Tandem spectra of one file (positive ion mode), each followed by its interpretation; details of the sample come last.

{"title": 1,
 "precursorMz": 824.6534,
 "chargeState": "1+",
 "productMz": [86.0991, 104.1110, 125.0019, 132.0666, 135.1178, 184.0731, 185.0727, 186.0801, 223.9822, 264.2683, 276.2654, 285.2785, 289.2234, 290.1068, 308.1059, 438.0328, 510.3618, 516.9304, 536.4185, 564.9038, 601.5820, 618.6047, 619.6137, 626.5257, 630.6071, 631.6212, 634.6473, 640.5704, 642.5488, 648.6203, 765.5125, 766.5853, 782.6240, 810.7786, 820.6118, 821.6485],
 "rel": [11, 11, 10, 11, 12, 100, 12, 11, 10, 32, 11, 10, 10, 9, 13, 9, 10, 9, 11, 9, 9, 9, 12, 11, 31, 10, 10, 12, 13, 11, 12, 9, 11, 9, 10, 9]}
[M+H]+ of PC O-40:4, C48H90NO7P (rule-based lipid annotation). Retention 503 s.
Assigned peaks: 634.6473 C42H84NO2+; 626.5257 C37H73NO4P+; 619.6137 C45H79+; 536.4185 C32H59NO3P+; 285.2785 C18H37O2+; 276.2654 C19H34N+; 264.2683 C18H34N+

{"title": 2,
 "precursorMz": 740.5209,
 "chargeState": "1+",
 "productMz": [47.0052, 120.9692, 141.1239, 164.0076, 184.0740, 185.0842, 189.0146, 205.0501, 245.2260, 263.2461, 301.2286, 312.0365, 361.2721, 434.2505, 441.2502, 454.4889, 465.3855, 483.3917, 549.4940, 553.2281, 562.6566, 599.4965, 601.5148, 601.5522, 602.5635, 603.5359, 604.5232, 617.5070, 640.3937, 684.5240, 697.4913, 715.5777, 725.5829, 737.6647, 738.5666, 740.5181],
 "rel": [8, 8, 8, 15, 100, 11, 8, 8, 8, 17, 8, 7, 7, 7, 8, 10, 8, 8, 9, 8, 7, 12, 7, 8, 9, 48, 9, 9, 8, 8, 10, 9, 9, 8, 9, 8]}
Ion formula probably C41H75NO8P+. Class: Glycerophospholipids. Confidence 0.81. Retention 514 s.
Assigned peaks: 740.5181 precursor; 640.3937 C34H59NO8P+; 603.5359 C39H71O4+; 601.5522 C40H73O3+; 601.5148 C39H69O4+; 549.4940 C32H70O4P+; 483.3917 C29H56O3P+; 361.2721 C23H37O3+; 245.2260 C18H29+; 205.0501 C11H9O4+; 189.0146 C3H10O7P+; 120.9692 C2H2O4P+

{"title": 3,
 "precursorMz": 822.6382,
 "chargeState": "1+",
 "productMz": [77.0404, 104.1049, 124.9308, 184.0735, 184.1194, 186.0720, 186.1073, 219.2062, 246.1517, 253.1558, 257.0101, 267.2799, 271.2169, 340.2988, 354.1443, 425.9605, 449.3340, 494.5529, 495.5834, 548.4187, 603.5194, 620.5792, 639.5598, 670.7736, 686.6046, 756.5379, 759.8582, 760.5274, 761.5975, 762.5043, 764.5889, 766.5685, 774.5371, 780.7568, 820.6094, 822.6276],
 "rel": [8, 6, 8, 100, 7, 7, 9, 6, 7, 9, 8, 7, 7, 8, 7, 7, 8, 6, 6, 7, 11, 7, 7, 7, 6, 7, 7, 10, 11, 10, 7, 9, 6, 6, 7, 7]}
Level 3: PC O-40:5 | C48H88NO7P | [M+H]+. Retention 555 s.
Assigned peaks: 822.6276 precursor; 766.5685 C44H81NO7P+; 764.5889 C45H83NO6P+; 686.6046 C44H80NO4+; 620.5792 C43H74NO+; 548.4187 C33H59NO3P+; 354.1443 C17H25NO5P+; 340.2988 C24H38N+

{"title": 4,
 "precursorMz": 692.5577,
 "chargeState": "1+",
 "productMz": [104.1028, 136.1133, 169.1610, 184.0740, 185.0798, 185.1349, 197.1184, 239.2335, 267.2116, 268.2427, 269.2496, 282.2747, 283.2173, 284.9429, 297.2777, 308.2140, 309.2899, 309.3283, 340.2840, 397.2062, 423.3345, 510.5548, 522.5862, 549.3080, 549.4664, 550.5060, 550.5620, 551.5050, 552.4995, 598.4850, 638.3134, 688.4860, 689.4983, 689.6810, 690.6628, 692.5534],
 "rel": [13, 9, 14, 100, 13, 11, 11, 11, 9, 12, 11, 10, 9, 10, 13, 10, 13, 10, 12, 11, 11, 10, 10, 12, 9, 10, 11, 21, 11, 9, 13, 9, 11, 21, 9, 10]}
Level 3: PC O-30:0 | C38H78NO7P | [M+H]+. Retention 585 s.
Assigned peaks: 692.5534 precursor; 552.4995 C34H66NO4+; 551.5050 C35H67O4+; 510.5548 C34H72NO+; 340.2840 C20H38NO3+; 297.2777 C19H37O2+; 267.2116 C20H27+

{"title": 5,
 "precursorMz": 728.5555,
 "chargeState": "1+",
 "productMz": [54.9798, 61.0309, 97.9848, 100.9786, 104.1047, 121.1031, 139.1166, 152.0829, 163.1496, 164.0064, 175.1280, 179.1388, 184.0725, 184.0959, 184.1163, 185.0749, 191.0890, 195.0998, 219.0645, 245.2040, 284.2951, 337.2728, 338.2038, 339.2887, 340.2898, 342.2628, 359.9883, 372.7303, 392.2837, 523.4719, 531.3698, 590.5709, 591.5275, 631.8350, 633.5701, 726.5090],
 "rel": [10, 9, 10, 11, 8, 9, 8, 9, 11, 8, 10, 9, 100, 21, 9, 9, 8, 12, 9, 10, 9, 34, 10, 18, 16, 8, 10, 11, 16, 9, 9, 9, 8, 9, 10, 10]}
Level 4: C41H79NO7P+. Retention 619 s.
Assigned peaks: 523.4719 C33H63O4+; 342.2628 C19H36NO4+; 339.2887 C21H39O3+; 337.2728 C21H37O3+; 284.2951 C18H38NO+; 219.0645 C12H11O4+; 195.0998 C11H15O3+; 184.0959 C9H14NO3+

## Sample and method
Instrument: maXis
Study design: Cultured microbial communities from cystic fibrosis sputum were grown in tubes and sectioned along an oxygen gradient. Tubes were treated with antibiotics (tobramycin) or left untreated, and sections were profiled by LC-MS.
Run type: blank
Dataset: 3D WinCF Tubes
Keywords: cystic fibrosis
